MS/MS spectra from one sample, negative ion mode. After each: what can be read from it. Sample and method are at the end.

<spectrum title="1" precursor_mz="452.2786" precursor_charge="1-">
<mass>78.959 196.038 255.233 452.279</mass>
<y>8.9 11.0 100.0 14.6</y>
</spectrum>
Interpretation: lysophosphatidylethanolamine; LPE 16:0; C21H44NO7P; [M-H]-.
Peak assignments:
  78.959 O3P-
  196.038 C5H11NO5P-
  255.233 C16H31O2-
  452.279 C21H43NO7P- precursor

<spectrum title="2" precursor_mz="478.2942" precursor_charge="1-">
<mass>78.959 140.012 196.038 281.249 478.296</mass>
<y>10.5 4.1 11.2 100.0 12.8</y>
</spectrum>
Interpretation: Level 3: LPE 18:1 | C23H46NO7P | [M-H]-. The chain is known only by its carbons and double bonds.
Peak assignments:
  78.959 O3P-
  140.012 C2H7NO4P-
  196.038 C5H11NO5P-
  281.249 C18H33O2-
  478.296 C23H45NO7P- precursor

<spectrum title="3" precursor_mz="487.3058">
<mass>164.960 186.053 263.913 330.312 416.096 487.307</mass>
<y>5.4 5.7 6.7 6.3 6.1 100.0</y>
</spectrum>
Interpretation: Not annotated.

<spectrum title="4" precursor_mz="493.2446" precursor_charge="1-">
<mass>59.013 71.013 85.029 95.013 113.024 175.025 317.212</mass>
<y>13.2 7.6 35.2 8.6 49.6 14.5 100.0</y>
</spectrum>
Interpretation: Likely formula C26H38O9 ([M-H]-, ion C26H37O9-). (p = 0.89).
Peak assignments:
  59.013 C2H3O2-
  71.013 C3H3O2-
  85.029 C4H5O2-
  95.013 C5H3O2-
  113.024 C5H5O3-
  175.025 C6H7O6-
  317.212 C20H29O3-

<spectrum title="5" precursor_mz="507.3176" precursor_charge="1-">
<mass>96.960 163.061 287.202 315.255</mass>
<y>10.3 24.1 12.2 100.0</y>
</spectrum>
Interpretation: Likely formula C24H46O8 ([M+HCOO]-, ion C25H47O10-). Class: Fatty Acyls. (p = 0.97).
Peak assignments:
  163.061 C6H11O5-
  315.255 C18H35O4-

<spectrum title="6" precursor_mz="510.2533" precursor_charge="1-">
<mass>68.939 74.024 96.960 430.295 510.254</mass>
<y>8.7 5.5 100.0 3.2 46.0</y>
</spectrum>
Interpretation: Likely formula C26H41NO7S ([M-H]-, ion C26H40NO7S-). Class: Steroids and steroid derivatives. (p = 0.99).
Structure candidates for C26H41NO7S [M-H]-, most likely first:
  CC(CCC(=O)NCC(=O)O)C1CCC2C3CC=C4CC(OS(=O)(=O)O)CCC4(C)C3CCC12C: 49%
  other: 51%
Peak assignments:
  74.024 C2H4NO2-
  96.960 HO4S-
  510.254 C26H40NO7S- precursor

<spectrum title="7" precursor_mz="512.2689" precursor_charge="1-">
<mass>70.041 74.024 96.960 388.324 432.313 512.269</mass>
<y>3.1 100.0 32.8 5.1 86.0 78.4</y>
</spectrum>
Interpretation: Best structure, with high confidence: Sulfoglycolithocholic acid, CC(CCC(=O)NCC(=O)O)C1CCC2C3CCC4CC(OS(=O)(=O)O)CCC4(C)C3CCC12C (C26H43NO7S, [M-H]-). Class: Steroids and steroid derivatives. (p = 0.97).
Structure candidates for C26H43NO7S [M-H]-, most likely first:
  Sulfoglycolithocholic acid, CC(CCC(=O)NCC(=O)O)C1CCC2C3CCC4CC(OS(=O)(=O)O)CCC4(C)C3CCC12C: 97%
  other: 3%
Peak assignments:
  74.024 C2H4NO2- glycinate
  96.960 HO4S- hydrogen sulfate
  432.313 C26H42NO4- (loss of SO3)
  512.269 C26H42NO7S- precursor

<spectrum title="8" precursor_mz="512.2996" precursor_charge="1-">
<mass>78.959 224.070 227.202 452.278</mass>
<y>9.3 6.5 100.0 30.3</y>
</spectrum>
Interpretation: Level 3: LPC 14:0 | C22H46NO7P | [M+HCOO]-.
Peak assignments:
  78.959 O3P-
  224.070 C7H15NO5P-
  227.202 C14H27O2-
  452.278 C21H43NO7P- (loss of C2H4O2)

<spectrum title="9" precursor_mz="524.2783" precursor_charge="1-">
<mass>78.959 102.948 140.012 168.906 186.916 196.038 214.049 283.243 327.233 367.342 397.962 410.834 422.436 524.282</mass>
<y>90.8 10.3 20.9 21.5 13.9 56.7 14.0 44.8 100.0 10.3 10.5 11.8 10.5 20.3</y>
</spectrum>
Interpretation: lysophosphatidylethanolamine; LPE 22:6; C27H44NO7P; [M-H]-.
Peak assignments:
  78.959 O3P-
  140.012 C2H7NO4P-
  196.038 C5H11NO5P-
  214.049 C5H13NO6P-
  283.243 C21H31-
  327.233 C22H31O2-
  524.282 C27H43NO7P- precursor

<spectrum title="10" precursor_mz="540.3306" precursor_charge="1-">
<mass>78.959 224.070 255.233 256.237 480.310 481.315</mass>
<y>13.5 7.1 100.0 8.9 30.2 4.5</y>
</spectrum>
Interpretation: lysophosphatidylcholine; LPC 16:0; C24H50NO7P; [M+HCOO]-.
Peak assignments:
  78.959 O3P-
  255.233 C16H31O2-
  480.310 C23H47NO7P- (loss of C2H4O2)

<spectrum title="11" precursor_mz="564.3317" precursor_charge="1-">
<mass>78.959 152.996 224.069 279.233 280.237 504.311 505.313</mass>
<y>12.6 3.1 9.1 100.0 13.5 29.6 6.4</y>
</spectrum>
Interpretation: lysophosphatidylcholine; LPC 18:2; C26H50NO7P; [M+HCOO]-.
Peak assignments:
  78.959 O3P-
  224.069 C7H15NO5P-
  279.233 C18H31O2-

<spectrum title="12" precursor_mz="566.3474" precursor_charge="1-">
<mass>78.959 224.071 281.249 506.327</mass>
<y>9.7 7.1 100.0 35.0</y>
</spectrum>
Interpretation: Lipid: LPC 18:1 (C26H52NO7P, [M+HCOO]-).
Peak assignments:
  78.959 O3P-
  224.071 C14H10NO2-
  281.249 C18H33O2-

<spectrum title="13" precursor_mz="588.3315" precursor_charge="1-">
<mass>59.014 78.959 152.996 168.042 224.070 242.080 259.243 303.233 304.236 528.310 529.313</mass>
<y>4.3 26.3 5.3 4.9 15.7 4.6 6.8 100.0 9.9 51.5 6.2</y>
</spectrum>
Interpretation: Lipid: LPC 20:4 (C28H50NO7P, [M+HCOO]-). Double-bond position and branching are not determined.
Peak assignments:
  59.014 C2H3O2-
  78.959 O3P-
  152.996 C3H6O5P-
  168.042 C4H11NO4P-
  224.070 C7H15NO5P-
  242.080 C7H17NO6P-
  259.243 C19H31-
  303.233 C20H31O2-
  528.310 C27H47NO7P- (loss of C2H4O2)

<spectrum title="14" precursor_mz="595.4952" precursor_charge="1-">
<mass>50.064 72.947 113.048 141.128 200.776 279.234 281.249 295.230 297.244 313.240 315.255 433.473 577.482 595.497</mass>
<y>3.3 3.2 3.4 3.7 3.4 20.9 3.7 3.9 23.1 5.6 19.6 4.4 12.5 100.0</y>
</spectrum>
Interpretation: Composition C36H67O6-; not identified further. Class: Fatty Acyls. (p = 0.98).
Peak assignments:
  141.128 C9H17O-
  279.234 C18H31O2-
  281.249 C18H33O2-
  297.244 C18H33O3-
  315.255 C18H35O4-
  577.482 C36H65O5- (loss of H2O)
  595.497 C36H67O6- precursor
